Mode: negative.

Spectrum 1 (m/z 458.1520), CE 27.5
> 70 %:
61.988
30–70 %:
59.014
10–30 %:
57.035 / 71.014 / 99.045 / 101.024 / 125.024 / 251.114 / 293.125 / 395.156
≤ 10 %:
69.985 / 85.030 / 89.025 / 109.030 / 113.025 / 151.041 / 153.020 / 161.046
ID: Ion formula probably C16H28NO14-. Estimated probability 0.83.
Peaks: 57.035: C3H5O- | 59.014: C2H3O2- | 71.014: C3H3O2- | 85.030: C4H5O2- | 89.025: C3H5O3- | 99.045: C5H7O2- | 101.024: C4H5O3- | 109.030: C6H5O2- | 113.025: C5H5O3- | 125.024: C6H5O3- | 151.041: C8H7O3- | 153.020: C7H5O4- | 161.046: C6H9O5- | 251.114: C10H19O7- | 293.125: C12H21O8-

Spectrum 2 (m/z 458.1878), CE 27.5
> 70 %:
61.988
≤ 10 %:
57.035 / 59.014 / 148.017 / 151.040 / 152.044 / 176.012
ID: No confident match or formula.

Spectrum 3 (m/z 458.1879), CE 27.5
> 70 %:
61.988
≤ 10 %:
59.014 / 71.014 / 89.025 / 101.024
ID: Formula only (level 4): ion C17H32NO13-; adduct uncertain.
Peaks: 59.014: C2H3O2-

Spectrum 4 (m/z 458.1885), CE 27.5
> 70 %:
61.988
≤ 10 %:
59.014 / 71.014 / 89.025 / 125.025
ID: Level 4: C17H32NO13-.
Peaks: 59.014: C2H3O2-

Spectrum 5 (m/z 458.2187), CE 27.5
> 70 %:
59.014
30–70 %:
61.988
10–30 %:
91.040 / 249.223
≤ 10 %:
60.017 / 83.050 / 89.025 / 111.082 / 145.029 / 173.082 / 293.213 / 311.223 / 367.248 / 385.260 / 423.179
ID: Formula only (level 4): ion C25H32NO7-; adduct uncertain.
Peaks: 59.014: C2H3O2- | 91.040: C3H7O3- | 111.082: C7H11O-

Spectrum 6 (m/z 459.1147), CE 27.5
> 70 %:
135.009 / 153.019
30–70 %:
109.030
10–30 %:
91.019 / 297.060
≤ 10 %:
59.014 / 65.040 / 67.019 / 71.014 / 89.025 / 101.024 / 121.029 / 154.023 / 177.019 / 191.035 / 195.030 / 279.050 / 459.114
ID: Likely formula C19H24O13 ([M-H]-, ion C19H23O13-). Estimated probability 0.90.
Peaks: 59.014: C2H3O2- | 65.040: C5H5- | 71.014: C3H3O2- | 109.030: C6H5O2- | 153.019: C7H5O4- | 177.019: C9H5O4- | 191.035: C10H7O4- | 459.114: C19H23O13- precursor

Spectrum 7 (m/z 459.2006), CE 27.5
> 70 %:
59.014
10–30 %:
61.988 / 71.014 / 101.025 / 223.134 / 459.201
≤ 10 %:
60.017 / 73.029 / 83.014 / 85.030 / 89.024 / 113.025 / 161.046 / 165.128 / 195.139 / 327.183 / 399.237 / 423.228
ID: Ion formula C19H36ClO10-; adduct and structure open. Class: Fatty Acyls. Estimated probability 0.97.
Peaks: 59.014: C2H3O2- | 71.014: C3H3O2- | 73.029: C3H5O2- | 85.030: C4H5O2- | 89.024: C3H5O3- | 101.025: C4H5O3- | 113.025: C5H5O3- | 161.046: C6H9O5- | 223.134: C13H19O3- | 459.201: C19H36ClO10- precursor

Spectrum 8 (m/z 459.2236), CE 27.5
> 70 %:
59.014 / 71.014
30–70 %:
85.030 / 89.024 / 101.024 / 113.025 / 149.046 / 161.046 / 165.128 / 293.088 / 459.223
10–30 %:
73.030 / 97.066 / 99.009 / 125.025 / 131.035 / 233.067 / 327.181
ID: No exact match. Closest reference: a known compound, CC1(C)C2CC=C(COC3OC(COC4OCC(O)(CO)C4O)C(O)C(O)C3O)C1C2 ([M-H]- 445.2079), shifted by +14.0157 (+CH2). That gives C22H36O10 ([M-H]-). Most simply one more CH2 (methylated form or homolog), position undetermined. The formula is firmer than the structure.
Peaks: 59.014: C2H3O2- | 71.014: C3H3O2- | 73.030: C3H5O2- | 85.030: C4H5O2- | 89.024: C3H5O3- | 99.009: C4H3O3- | 101.024: C4H5O3- | 113.025: C5H5O3- | 125.025: C6H5O3- | 131.035: C5H7O4- | 149.046: C5H9O5- | 161.046: C6H9O5- | 165.128: C11H17O- | 233.067: C9H13O7- | 293.088: C11H17O9- | 327.181: C17H27O6- | 459.223: C22H35O10- precursor

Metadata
Organism listed for the study: Laurus nobilis
Instrument: Q Exactive
Title: Reference metabolome of Laurus nobilis, several tissues, redundant spectra removed
